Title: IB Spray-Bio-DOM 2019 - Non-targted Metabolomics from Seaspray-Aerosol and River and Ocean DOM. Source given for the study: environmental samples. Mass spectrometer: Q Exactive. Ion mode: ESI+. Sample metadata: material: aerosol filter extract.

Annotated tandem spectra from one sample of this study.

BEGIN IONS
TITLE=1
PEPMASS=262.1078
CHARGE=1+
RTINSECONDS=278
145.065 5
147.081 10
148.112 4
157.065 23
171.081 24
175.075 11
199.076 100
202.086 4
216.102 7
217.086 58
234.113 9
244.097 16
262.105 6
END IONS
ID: C14H16NO4+; most likely C14H15NO4 as [M+H]+. No structure assigned. Confidence 0.84.
Peaks: m/z 145.065 C10H9O+ loss of C4H7NO3; m/z 147.081 C10H11O+ loss of C4H5NO3; m/z 148.112 C10H14N+ loss of C4H2O4; m/z 157.065 C11H9O+ loss of C3H7NO3; m/z 171.081 C12H11O+ loss of C2H5NO3; m/z 175.075 C11H11O2+ loss of C3H5NO2; m/z 199.076 C13H11O2+ loss of CH5NO2; m/z 202.086 C12H12NO2+ loss of C2H4O2; m/z 216.102 C13H14NO2+ loss of CH2O2; m/z 217.086 C13H13O3+ loss of CH3NO; m/z 234.113 C13H16NO3+ loss of CO; m/z 244.097 C14H14NO3+ loss of H2O; m/z 262.105 C14H16NO4+ precursor

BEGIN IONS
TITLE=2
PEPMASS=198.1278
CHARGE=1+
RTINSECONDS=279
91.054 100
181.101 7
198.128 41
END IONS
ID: Ion formula C14H16N+; adduct and structure open. Class: Benzene and substituted derivatives. Confidence 1.00.
Peaks: m/z 91.054 C7H7+ loss of C7H9N; m/z 181.101 C14H13+ loss of NH3; m/z 198.128 C14H16N+ precursor

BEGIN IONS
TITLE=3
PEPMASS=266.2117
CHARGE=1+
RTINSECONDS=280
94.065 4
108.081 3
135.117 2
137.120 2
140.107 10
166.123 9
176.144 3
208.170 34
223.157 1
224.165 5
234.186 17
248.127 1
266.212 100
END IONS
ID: Ion formula C16H28NO2+; adduct and structure open. Confidence 0.99.
Peaks: m/z 94.065 C6H8N+ loss of C10H20O2; m/z 108.081 C7H10N+ loss of C9H18O2; m/z 135.117 C10H15+ loss of C6H13NO2; m/z 140.107 C8H14NO+ loss of C8H14O; m/z 166.123 C10H16NO+ loss of C6H12O; m/z 176.144 C12H18N+ loss of C4H10O2; m/z 208.170 C13H22NO+ loss of C3H6O; m/z 224.165 C13H22NO2+ loss of C3H6; m/z 234.186 C15H24NO+ loss of CH4O; m/z 266.212 C16H28NO2+ precursor

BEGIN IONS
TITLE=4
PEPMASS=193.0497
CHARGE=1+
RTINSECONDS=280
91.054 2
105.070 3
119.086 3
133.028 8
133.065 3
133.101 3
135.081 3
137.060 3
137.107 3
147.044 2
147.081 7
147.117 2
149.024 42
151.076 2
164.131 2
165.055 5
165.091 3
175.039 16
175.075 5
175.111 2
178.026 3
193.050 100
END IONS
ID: Ion formula C10H9O4+; adduct and structure open. Confidence 0.93.
Peaks: m/z 91.054 C7H7+ loss of C3H2O4; m/z 105.070 C8H9+ loss of C2O4; m/z 133.028 C8H5O2+ loss of C2H4O2; m/z 137.060 C8H9O2+ loss of C2O2; m/z 147.044 C9H7O2+ loss of CH2O2; m/z 149.024 C8H5O3+ loss of C2H4O; m/z 165.055 C9H9O3+ loss of CO; m/z 175.039 C10H7O3+ loss of H2O; m/z 193.050 C10H9O4+ precursor

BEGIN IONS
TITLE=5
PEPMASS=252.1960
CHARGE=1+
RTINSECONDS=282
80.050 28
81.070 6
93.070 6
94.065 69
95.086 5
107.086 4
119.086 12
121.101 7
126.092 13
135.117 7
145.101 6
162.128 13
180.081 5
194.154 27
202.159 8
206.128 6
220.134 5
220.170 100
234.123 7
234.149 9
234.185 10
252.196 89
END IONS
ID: Ion formula C15H26NO2+; adduct and structure open. Confidence 0.99.
Peaks: m/z 80.050 C5H6N+ loss of C10H20O2; m/z 81.070 C6H9+ loss of C9H17NO2; m/z 93.070 C7H9+ loss of C8H17NO2; m/z 94.065 C6H8N+ loss of C9H18O2; m/z 95.086 C7H11+ loss of C8H15NO2; m/z 107.086 C8H11+ loss of C7H15NO2; m/z 119.086 C9H11+ loss of C6H15NO2; m/z 121.101 C9H13+ loss of C6H13NO2; m/z 126.092 C7H12NO+ loss of C8H14O; m/z 135.117 C10H15+ loss of C5H11NO2; m/z 162.128 C11H16N+ loss of C4H10O2; m/z 194.154 C12H20NO+ loss of C3H6O; m/z 202.159 C14H20N+ loss of CH6O2; m/z 220.170 C14H22NO+ loss of CH4O; m/z 234.185 C15H24NO+ loss of H2O; m/z 252.196 C15H26NO2+ precursor

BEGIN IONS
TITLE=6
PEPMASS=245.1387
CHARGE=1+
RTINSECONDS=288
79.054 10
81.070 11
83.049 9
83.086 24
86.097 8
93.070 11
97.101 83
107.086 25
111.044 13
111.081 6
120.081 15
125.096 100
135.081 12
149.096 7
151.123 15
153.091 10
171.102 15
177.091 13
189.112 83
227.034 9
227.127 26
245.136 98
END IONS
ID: Not annotated.

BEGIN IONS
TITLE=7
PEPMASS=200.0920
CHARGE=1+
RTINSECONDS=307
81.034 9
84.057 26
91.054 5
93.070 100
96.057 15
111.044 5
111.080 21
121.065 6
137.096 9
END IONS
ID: Ion formula C9H14NO4+; adduct and structure open. Confidence 1.00.
Peaks: m/z 81.034 C5H5O+ loss of C4H9NO3; m/z 91.054 C7H7+ loss of C2H7NO4; m/z 93.070 C7H9+ loss of C2H5NO4; m/z 111.044 C6H7O2+ loss of C3H7NO2; m/z 111.080 C7H11O+ loss of C2H3NO3; m/z 121.065 C8H9O+ loss of CH5NO3

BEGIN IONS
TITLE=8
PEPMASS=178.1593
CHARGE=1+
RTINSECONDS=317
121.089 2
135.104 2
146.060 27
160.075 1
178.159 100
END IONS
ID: Unassigned.

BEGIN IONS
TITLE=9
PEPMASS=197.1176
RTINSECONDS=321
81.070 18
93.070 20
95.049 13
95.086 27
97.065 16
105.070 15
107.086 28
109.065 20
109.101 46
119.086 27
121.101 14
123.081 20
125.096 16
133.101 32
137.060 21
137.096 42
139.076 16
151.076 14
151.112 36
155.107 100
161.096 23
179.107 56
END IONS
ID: No confident match or formula.

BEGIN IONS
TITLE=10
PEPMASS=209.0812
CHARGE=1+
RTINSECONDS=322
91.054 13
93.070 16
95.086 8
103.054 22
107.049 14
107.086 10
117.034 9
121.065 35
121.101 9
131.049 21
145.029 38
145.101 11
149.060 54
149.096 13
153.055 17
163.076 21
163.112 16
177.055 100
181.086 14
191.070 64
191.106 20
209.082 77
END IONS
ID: Ion formula C11H13O4+; adduct and structure open. Confidence 1.00.
Peaks: m/z 91.054 C7H7+ loss of C4H6O4; m/z 93.070 C7H9+ loss of C4H4O4; m/z 95.086 C7H11+ loss of C4H2O4; m/z 103.054 C8H7+ loss of C3H6O4; m/z 107.049 C7H7O+ loss of C4H6O3; m/z 107.086 C8H11+ loss of C3H2O4; m/z 117.034 C8H5O+ loss of C3H8O3; m/z 121.065 C8H9O+ loss of C3H4O3; m/z 121.101 C9H13+ loss of C2O4; m/z 131.049 C9H7O+ loss of C2H6O3; m/z 145.029 C9H5O2+ loss of C2H8O2; m/z 149.060 C9H9O2+ loss of C2H4O2; m/z 153.055 C8H9O3+ loss of C3H4O; m/z 163.076 C10H11O2+ loss of CH2O2; m/z 177.055 C10H9O3+ loss of CH4O; m/z 181.086 C10H13O3+ loss of CO; m/z 191.070 C11H11O3+ loss of H2O; m/z 209.082 C11H13O4+ precursor

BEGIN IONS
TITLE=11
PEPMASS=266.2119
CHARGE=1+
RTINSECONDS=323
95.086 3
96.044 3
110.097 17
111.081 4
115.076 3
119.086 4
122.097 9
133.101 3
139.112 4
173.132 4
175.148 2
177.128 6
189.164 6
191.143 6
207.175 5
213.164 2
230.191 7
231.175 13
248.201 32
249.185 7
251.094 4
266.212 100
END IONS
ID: Ion formula C16H28NO2+; adduct and structure open. Confidence 0.99.
Peaks: m/z 95.086 C7H11+ loss of C9H17NO2; m/z 96.044 C5H6NO+ loss of C11H22O; m/z 110.097 C7H12N+ loss of C9H16O2; m/z 111.081 C7H11O+ loss of C9H17NO; m/z 115.076 C6H11O2+ loss of C10H17N; m/z 119.086 C9H11+ loss of C7H17NO2; m/z 122.097 C8H12N+ loss of C8H16O2; m/z 133.101 C10H13+ loss of C6H15NO2; m/z 139.112 C9H15O+ loss of C7H13NO; m/z 173.132 C13H17+ loss of C3H11NO2; m/z 175.148 C13H19+ loss of C3H9NO2; m/z 177.128 C12H17O+ loss of C4H11NO; m/z 189.164 C14H21+ loss of C2H7NO2; m/z 191.143 C13H19O+ loss of C3H9NO; m/z 207.175 C14H23O+ loss of C2H5NO; m/z 213.164 C16H21+ loss of 2 H2O + NH3; m/z 230.191 C16H24N+ loss of 2 H2O; m/z 231.175 C16H23O+ loss of H2O + NH3; m/z 248.201 C16H26NO+ loss of H2O; m/z 249.185 C16H25O2+ loss of NH3; m/z 266.212 C16H28NO2+ precursor

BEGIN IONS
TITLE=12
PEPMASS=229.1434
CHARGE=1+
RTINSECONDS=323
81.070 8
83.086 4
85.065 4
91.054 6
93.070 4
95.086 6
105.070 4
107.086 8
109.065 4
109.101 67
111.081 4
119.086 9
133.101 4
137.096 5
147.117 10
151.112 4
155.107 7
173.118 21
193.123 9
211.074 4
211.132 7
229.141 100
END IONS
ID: Not annotated.

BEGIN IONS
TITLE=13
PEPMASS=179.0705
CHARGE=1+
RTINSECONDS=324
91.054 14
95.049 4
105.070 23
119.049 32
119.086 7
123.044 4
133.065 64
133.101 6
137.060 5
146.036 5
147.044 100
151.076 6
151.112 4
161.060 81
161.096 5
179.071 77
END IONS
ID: Putatively Coniferyl aldehyde (C10H10O3, [M+H]+): c1(O)ccc(C=CC=O)cc1OC. Compound class: Benzenoids / Phenols.
Peaks: m/z 91.054 C7H7+ benzyl/tropylium; m/z 95.049 C6H7O+ loss of C4H4O2; m/z 105.070 C8H9+ loss of C2H2O3; m/z 119.049 C8H7O+ loss of C2H4O2; m/z 123.044 C7H7O2+ loss of C3H4O; m/z 133.065 C9H9O+ loss of CH2O2; m/z 137.060 C8H9O2+ loss of C2H2O; m/z 147.044 C9H7O2+ coumaroyl acylium; m/z 161.060 C10H9O2+ loss of H2O; m/z 179.071 C10H11O3+ precursor

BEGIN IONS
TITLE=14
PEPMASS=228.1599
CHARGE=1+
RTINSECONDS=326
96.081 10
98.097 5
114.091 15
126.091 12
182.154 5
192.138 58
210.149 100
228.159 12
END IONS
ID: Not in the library, but it fragments like swainsonine (OC1CN2CCCC(O)C2C1O) offset by +54.0470 = +C4H6. That gives C12H21NO3 ([M+H]+). The formula is firmer than the structure.
Peaks: m/z 96.081 C6H10N+ loss of C6H12O3; m/z 114.091 C6H12NO+ loss of C6H10O2; m/z 182.154 C11H20NO+ loss of CH2O2; m/z 192.138 C12H18NO+ loss of 2 H2O; m/z 210.149 C12H20NO2+ loss of H2O; m/z 228.159 C12H22NO3+ precursor

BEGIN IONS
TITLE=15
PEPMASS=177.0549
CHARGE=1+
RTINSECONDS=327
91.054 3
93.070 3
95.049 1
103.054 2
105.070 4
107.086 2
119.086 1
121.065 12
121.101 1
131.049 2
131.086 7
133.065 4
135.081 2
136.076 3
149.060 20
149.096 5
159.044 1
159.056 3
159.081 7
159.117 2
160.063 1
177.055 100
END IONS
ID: Ion formula C10H9O3+; adduct and structure open. Confidence 1.00.
Peaks: m/z 91.054 C7H7+ loss of C3H2O3; m/z 93.070 C7H9+ loss of C3O3; m/z 95.049 C6H7O+ loss of C4H2O2; m/z 103.054 C8H7+ loss of C2H2O3; m/z 105.070 C8H9+ loss of C2O3; m/z 121.065 C8H9O+ loss of C2O2; m/z 131.049 C9H7O+ loss of CH2O2; m/z 133.065 C9H9O+ loss of CO2; m/z 149.060 C9H9O2+ loss of CO; m/z 159.044 C10H7O2+ loss of H2O; m/z 177.055 C10H9O3+ precursor

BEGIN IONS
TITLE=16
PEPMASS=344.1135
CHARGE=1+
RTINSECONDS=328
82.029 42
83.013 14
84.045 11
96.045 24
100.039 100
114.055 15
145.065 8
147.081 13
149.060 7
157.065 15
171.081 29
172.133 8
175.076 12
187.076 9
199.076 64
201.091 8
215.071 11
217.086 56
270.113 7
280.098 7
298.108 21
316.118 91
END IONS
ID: C18H18NO6+; most likely C18H17NO6 as [M+H]+. No structure assigned. Confidence 0.79.
Peaks: m/z 82.029 C4H4NO+; m/z 83.013 C4H3O2+; m/z 84.045 C4H6NO+; m/z 96.045 C5H6NO+; m/z 100.039 C4H6NO2+; m/z 114.055 C5H8NO2+; m/z 145.065 C10H9O+ loss of C8H9NO5; m/z 147.081 C10H11O+ loss of C8H7NO5; m/z 149.060 C9H9O2+ loss of C9H9NO4; m/z 157.065 C11H9O+ loss of C7H9NO5; m/z 171.081 C12H11O+ loss of C6H7NO5; m/z 175.076 C11H11O2+ loss of C7H7NO4; m/z 187.076 C12H11O2+ loss of C6H7NO4; m/z 199.076 C13H11O2+ loss of C5H7NO4; m/z 201.091 C13H13O2+ loss of C5H5NO4; m/z 215.071 C13H11O3+ loss of C5H7NO3; m/z 217.086 C13H13O3+ loss of C5H5NO3; m/z 270.113 C16H16NO3+ loss of C2H2O3; m/z 280.098 C17H14NO3+ loss of CH2O2 + H2O; m/z 298.108 C17H16NO4+ loss of CH2O2; m/z 316.118 C17H18NO5+ loss of CO

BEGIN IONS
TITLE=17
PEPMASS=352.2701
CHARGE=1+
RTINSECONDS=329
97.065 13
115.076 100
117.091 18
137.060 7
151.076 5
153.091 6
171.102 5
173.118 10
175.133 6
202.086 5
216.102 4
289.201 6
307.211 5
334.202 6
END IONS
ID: Ion formula C17H38NO6+; adduct and structure open. Confidence 0.95.
Peaks: m/z 97.065 C6H9O+; m/z 115.076 C6H11O2+; m/z 117.091 C6H13O2+; m/z 137.060 C8H9O2+; m/z 151.076 C9H11O2+; m/z 153.091 C9H13O2+ loss of C8H25NO4; m/z 171.102 C9H15O3+ loss of C8H23NO3; m/z 173.118 C9H17O3+ loss of C8H21NO3; m/z 175.133 C9H19O3+ loss of C8H19NO3; m/z 289.201 C15H29O5+ loss of C2H9NO; m/z 307.211 C15H31O6+ loss of C2H7N

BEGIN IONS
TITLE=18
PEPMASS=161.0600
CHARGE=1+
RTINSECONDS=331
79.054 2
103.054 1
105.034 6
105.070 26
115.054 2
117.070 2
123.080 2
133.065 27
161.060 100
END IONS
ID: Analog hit: 6-Amino-2H-chromen-2-one | Nc1ccc2oc(=O)ccc2c1 | [M+H]+ | delta -0.9952 | +CH -N. That gives C10H8O2 ([M+H]+). Treat the relationship as a lead only.
Peaks: m/z 79.054 C6H7+ loss of C4H2O2; m/z 105.034 C7H5O+ loss of C3H4O; m/z 105.070 C8H9+ loss of C2O2; m/z 115.054 C9H7+ loss of CH2O2; m/z 117.070 C9H9+ loss of CO2; m/z 133.065 C9H9O+ loss of CO; m/z 161.060 C10H9O2+ precursor

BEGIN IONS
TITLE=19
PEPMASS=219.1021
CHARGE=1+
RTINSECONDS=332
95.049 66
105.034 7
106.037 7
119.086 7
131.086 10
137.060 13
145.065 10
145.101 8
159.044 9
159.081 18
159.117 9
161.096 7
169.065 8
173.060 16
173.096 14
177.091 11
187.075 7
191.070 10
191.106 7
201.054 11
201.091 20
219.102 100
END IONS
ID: Ion formula C13H15O3+; adduct and structure open. Confidence 1.00.
Peaks: m/z 95.049 C6H7O+ loss of C7H8O2; m/z 105.034 C7H5O+ loss of C6H10O2; m/z 119.086 C9H11+ loss of C4H4O3; m/z 131.086 C10H11+ loss of C3H4O3; m/z 137.060 C8H9O2+ loss of C5H6O; m/z 145.065 C10H9O+ loss of C3H6O2; m/z 145.101 C11H13+ loss of C2H2O3; m/z 159.044 C10H7O2+ loss of C3H8O; m/z 159.081 C11H11O+ loss of C2H4O2; m/z 161.096 C11H13O+ loss of C2H2O2; m/z 169.065 C12H9O+ loss of CH6O2; m/z 173.060 C11H9O2+ loss of C2H6O; m/z 173.096 C12H13O+ loss of CH2O2; m/z 177.091 C11H13O2+ loss of C2H2O; m/z 187.075 C12H11O2+ loss of CH4O; m/z 191.070 C11H11O3+ loss of C2H4; m/z 201.091 C13H13O2+ loss of H2O; m/z 219.102 C13H15O3+ precursor

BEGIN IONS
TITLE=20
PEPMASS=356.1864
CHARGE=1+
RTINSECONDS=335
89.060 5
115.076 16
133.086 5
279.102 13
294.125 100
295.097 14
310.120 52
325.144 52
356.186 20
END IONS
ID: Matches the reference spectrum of Glaucine. Formula C21H25NO4, ion [M+H]+, structure COc1cc2c(cc1OC)-c1c(OC)c(OC)cc3c1C(C2)N(C)CC3. Class: Aporphines.
Peaks: m/z 279.102 C18H15O3+ loss of C3H11NO; m/z 294.125 C19H18O3+•; m/z 310.120 C19H18O4+•; m/z 325.144 C20H21O4+ loss of CH5N; m/z 356.186 C21H26NO4+ precursor

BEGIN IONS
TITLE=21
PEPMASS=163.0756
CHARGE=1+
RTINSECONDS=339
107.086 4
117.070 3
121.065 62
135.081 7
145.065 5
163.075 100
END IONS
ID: Ion formula C10H11O2+; adduct and structure open. Confidence 1.00.
Peaks: m/z 107.086 C8H11+ loss of C2O2; m/z 117.070 C9H9+ loss of CH2O2; m/z 121.065 C8H9O+ loss of C2H2O; m/z 135.081 C9H11O+ loss of CO; m/z 145.065 C10H9O+ loss of H2O; m/z 163.075 C10H11O2+ precursor

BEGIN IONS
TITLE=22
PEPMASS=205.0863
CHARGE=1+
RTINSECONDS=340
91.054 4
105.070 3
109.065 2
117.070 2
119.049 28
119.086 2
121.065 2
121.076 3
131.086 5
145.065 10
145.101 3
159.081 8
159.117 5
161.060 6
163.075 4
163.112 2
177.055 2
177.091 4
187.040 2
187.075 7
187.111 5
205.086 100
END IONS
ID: Ion formula C12H13O3+; adduct and structure open. Confidence 1.00.
Peaks: m/z 91.054 C7H7+ loss of C5H6O3; m/z 105.070 C8H9+ loss of C4H4O3; m/z 109.065 C7H9O+ loss of C5H4O2; m/z 117.070 C9H9+ loss of C3H4O3; m/z 119.049 C8H7O+ loss of C4H6O2; m/z 119.086 C9H11+ loss of C3H2O3; m/z 121.065 C8H9O+ loss of C4H4O2; m/z 131.086 C10H11+ loss of C2H2O3; m/z 145.065 C10H9O+ loss of C2H4O2; m/z 159.081 C11H11O+ loss of CH2O2; m/z 161.060 C10H9O2+ loss of C2H4O; m/z 163.075 C10H11O2+ loss of C2H2O; m/z 177.055 C10H9O3+ loss of C2H4; m/z 177.091 C11H13O2+ loss of CO; m/z 187.075 C12H11O2+ loss of H2O; m/z 205.086 C12H13O3+ precursor

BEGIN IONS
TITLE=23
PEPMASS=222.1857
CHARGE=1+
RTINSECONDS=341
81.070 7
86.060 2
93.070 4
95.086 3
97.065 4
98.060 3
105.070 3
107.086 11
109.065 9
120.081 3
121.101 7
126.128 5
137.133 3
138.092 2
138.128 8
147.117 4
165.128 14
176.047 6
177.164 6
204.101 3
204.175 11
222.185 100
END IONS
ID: C14H24NO+; most likely C14H23NO as [M+H]+. No structure assigned. Confidence 0.75.
Peaks: m/z 81.070 C6H9+ loss of C8H15NO; m/z 86.060 C4H8NO+ loss of C10H16; m/z 93.070 C7H9+ loss of C7H15NO; m/z 95.086 C7H11+ loss of C7H13NO; m/z 97.065 C6H9O+ loss of C8H15N; m/z 98.060 C5H8NO+ loss of C9H16; m/z 105.070 C8H9+ loss of C6H15NO; m/z 107.086 C8H11+ loss of C6H13NO; m/z 109.065 C7H9O+ loss of C7H15N; m/z 120.081 C8H10N+ loss of C6H14O; m/z 121.101 C9H13+ loss of C5H11NO; m/z 126.128 C8H16N+ loss of C6H8O; m/z 137.133 C10H17+ loss of C4H7NO; m/z 138.092 C8H12NO+ loss of C6H12; m/z 138.128 C9H16N+ loss of C5H8O; m/z 147.117 C11H15+ loss of C3H9NO; m/z 165.128 C11H17O+ loss of C3H7N; m/z 177.164 C13H21+ loss of CH3NO; m/z 204.175 C14H22N+ loss of H2O; m/z 222.185 C14H24NO+ precursor

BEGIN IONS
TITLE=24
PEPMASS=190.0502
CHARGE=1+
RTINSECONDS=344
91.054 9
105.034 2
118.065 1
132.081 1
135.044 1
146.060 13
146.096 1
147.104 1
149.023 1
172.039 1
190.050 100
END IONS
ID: C10H8NO3+; most likely C10H7NO3 as [M+H]+. No structure assigned. Confidence 0.95.
Peaks: m/z 91.054 C7H7+ loss of C3HNO3; m/z 105.034 C7H5O+ loss of C3H3NO2; m/z 118.065 C8H8N+ loss of C2O3; m/z 135.044 C8H7O2+ loss of C2HNO; m/z 146.060 C9H8NO+ loss of CO2; m/z 149.023 C8H5O3+ loss of C2H3N; m/z 172.039 C10H6NO2+ loss of H2O; m/z 190.050 C10H8NO3+ precursor

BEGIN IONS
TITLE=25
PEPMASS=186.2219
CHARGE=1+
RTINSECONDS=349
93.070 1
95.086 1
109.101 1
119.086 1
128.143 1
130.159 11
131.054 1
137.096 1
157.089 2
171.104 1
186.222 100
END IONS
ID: Ion formula C12H28N+; adduct and structure open. Class: Organonitrogen compounds. Confidence 0.99.
Peaks: m/z 128.143 C8H18N+ loss of C4H10; m/z 130.159 C8H20N+ loss of C4H8; m/z 186.222 C12H28N+ precursor
